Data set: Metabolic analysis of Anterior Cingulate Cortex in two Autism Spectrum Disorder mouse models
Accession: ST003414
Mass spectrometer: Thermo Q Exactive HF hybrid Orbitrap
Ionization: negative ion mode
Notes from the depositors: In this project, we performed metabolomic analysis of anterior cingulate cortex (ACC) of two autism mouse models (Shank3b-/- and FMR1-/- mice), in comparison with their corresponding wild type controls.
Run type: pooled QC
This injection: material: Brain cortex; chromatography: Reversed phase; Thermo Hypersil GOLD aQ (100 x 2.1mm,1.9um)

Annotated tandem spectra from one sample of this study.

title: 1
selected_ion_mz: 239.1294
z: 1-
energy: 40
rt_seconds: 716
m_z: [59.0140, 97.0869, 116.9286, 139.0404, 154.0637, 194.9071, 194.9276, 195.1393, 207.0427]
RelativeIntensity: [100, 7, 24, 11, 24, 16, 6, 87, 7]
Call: Composition C13H19O4-; not identified further.
Annotated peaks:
  59.0140 C2H3O2-
  139.0404 C7H7O3-
  154.0637 C8H10O3-•
  195.1393 C12H19O2-

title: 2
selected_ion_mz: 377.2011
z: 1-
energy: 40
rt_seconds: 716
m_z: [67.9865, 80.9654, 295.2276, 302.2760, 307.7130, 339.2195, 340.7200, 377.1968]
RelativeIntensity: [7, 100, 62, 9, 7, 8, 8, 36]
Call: Composition C18H33O6S-; not identified further.
Annotated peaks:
  80.9654 HO3S-
  295.2276 C18H31O3-
  377.1968 precursor

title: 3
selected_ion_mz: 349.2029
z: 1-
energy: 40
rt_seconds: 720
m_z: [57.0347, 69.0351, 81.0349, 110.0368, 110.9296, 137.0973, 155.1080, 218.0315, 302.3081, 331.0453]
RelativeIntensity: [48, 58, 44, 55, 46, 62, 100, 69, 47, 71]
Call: Composition C20H29O5-; not identified further.
Annotated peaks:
  57.0347 C3H5O-
  69.0351 C4H5O-
  81.0349 C5H5O-
  110.0368 C6H6O2-•
  137.0973 C9H13O-
  155.1080 C9H15O2-
Ranked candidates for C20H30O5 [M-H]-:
  11-Deoxydiaporthein A, C=CC1(C)C=C2C(O)C3(O)OCC4(CCCC(C)(C)C34O)C2(O)CC1 0.12
  C=C1CCC2C(C)(CO)C(O)CCC2(C)C1C=CC(=CCO)C(=O)O 0.04
  not listed 0.84

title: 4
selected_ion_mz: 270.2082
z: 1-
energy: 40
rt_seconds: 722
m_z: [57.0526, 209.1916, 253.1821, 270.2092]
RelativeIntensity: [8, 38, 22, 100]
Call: Composition C15H28NO3-; not identified further.
Annotated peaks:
  209.1916 C14H25O-
  253.1821 C15H25O3-
  270.2092 precursor

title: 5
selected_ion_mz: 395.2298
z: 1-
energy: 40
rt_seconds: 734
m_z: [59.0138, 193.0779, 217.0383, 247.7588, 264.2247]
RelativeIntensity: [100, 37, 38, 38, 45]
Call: No confident match or formula.

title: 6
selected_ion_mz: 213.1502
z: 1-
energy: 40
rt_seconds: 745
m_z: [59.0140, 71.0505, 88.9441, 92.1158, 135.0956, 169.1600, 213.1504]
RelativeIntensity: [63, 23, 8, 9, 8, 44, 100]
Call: Likely formula C12H22O3 ([M-H]-, ion C12H21O3-).
Annotated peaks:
  59.0140 C2H3O2-
  71.0505 C4H7O-
  169.1600 C11H21O-
  213.1504 precursor

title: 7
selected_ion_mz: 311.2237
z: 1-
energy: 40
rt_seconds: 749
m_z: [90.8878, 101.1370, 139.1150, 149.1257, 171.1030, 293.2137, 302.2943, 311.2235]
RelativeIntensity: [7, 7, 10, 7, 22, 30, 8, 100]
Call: Likely formula C18H32O4 ([M-H]-, ion C18H31O4-).
Annotated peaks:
  171.1030 C9H15O3-
  293.2137 C18H29O3-
  311.2235 precursor

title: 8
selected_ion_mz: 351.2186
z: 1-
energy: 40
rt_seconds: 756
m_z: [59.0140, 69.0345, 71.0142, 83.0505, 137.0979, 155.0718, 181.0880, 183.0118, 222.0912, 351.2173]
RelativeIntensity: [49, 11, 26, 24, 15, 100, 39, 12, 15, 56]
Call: Likely formula C20H32O5 ([M-H]-, ion C20H31O5-).
Annotated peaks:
  59.0140 C2H3O2-
  69.0345 C4H5O-
  71.0142 C3H3O2-
  83.0505 C5H7O-
  137.0979 C9H13O-
  155.0718 C8H11O3-
  181.0880 C10H13O3-
  222.0912 C12H14O4-•
  351.2173 precursor
Ranked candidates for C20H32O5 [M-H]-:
  CCCCCC=CC=CC1CC(C(O)CC=CCCCC(=O)O)OO1 0.22
  11-acetyl-12-formyl-8-hydroxyheptadeca-5,9-dienoic acid, CCCCCC(C=O)C(C=CC(O)CC=CCCCC(=O)O)C(C)=O 0.09
  not listed 0.69

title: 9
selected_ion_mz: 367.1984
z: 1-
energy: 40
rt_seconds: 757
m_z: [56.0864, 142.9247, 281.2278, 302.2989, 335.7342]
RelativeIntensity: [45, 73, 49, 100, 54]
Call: Unknown.

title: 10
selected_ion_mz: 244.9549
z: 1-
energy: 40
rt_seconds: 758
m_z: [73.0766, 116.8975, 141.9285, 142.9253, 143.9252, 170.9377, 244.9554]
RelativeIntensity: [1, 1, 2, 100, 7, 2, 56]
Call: Formula C5H6BrF3N2O ([M-H]-), rings plus double bonds: 2. No structure assigned.
Annotated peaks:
  142.9253 C3BrN2-
  244.9554 precursor

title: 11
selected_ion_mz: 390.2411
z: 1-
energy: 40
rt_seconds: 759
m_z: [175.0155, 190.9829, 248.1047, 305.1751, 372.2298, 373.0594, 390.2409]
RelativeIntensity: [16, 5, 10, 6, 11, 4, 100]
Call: Likely formula C21H33N3O4 ([M-H]-, ion C21H32N3O4-).
Annotated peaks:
  248.1047 C12H14N3O3-
  305.1751 C16H23N3O3-•
  372.2298 C21H30N3O3-
  390.2409 precursor
Ranked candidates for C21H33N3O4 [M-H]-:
  CC(C)(C)C(=O)Nc1cc(NC(=O)C(C)(C)C)c(O)c(NC(=O)C(C)(C)C)c1 (in silico) 0.14
  CC(C)(C)NC(=O)c1cc(NC(=O)C(C)(C)C)c(O)c(NC(=O)C(C)(C)C)c1 0.06
  CC(C)(C)NC(=O)c1cc(NC(=O)C(C)(C)C)cc(NC(=O)C(C)(C)C)c1O 0.03
  not listed 0.77

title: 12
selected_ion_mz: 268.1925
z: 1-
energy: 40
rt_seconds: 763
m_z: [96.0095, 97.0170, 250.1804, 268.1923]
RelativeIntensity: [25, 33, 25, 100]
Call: Composition C15H26NO3-; not identified further.
Annotated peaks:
  96.0095 C4H2NO2-
  97.0170 C4H3NO2-•
  268.1923 precursor

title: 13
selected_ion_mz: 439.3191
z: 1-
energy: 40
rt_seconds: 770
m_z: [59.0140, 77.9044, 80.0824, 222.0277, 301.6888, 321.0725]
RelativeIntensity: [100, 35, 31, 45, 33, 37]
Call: No annotation.

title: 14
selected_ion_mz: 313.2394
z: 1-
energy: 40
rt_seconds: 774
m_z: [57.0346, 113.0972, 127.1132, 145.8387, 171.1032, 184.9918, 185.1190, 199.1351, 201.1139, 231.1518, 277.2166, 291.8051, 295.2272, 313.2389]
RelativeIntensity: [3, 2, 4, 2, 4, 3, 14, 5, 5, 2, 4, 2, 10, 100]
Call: Likely formula C18H34O4 ([M-H]-, ion C18H33O4-).
Annotated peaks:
  57.0346 C3H5O-
  113.0972 C7H13O-
  127.1132 C8H15O-
  171.1032 C9H15O3-
  185.1190 C10H17O3-
  199.1351 C11H19O3-
  201.1139 C10H17O4-
  313.2389 precursor

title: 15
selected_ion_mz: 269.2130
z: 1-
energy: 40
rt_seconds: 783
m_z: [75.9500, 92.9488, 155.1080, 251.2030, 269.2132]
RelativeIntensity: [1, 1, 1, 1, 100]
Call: Composition C16H29O3-; not identified further.
Annotated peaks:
  155.1080 C9H15O2-
  251.2030 C16H27O2-
  269.2132 precursor

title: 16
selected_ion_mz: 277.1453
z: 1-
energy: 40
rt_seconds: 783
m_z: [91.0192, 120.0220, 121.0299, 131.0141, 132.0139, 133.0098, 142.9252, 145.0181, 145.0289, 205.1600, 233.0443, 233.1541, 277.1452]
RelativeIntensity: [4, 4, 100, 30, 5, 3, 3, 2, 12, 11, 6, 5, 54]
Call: Likely formula C16H22O4 ([M-H]-, ion C16H21O4-). Class: Benzene and substituted derivatives.
Annotated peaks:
  121.0299 C7H5O2-
  145.0289 C9H5O2-
  205.1600 C14H21O-
  277.1452 precursor
Ranked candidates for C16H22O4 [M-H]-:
  Mono(2-ethylhexyl) terephthalate, CCCCC(CC)COC(=O)c1ccc(C(=O)O)cc1 0.29
  3-(2-ethylhexoxycarbonyl)benzoic acid, CCCCC(CC)COC(=O)c1cccc(C(=O)O)c1 0.05
  4-octoxycarbonylbenzoic acid, CCCCCCCCOC(=O)c1ccc(C(=O)O)cc1 0.04
  not listed 0.62

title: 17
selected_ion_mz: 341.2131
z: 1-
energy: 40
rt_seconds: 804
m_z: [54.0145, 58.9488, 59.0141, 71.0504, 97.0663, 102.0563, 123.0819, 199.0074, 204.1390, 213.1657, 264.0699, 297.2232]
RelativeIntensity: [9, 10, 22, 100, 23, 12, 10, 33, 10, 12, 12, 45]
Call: Likely formula C22H30O3 ([M-H]-, ion C22H29O3-).
Annotated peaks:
  59.0141 C2H3O2-
  71.0504 C4H7O-
  97.0663 C6H9O-
  123.0819 C8H11O-
  213.1657 C16H21-
  297.2232 C21H29O-

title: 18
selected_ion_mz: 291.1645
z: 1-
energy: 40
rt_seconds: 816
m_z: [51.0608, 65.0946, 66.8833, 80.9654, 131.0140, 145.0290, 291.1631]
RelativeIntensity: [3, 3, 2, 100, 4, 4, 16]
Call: Composition C14H27O4S-; not identified further.
Annotated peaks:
  80.9654 HO3S-
  291.1631 precursor
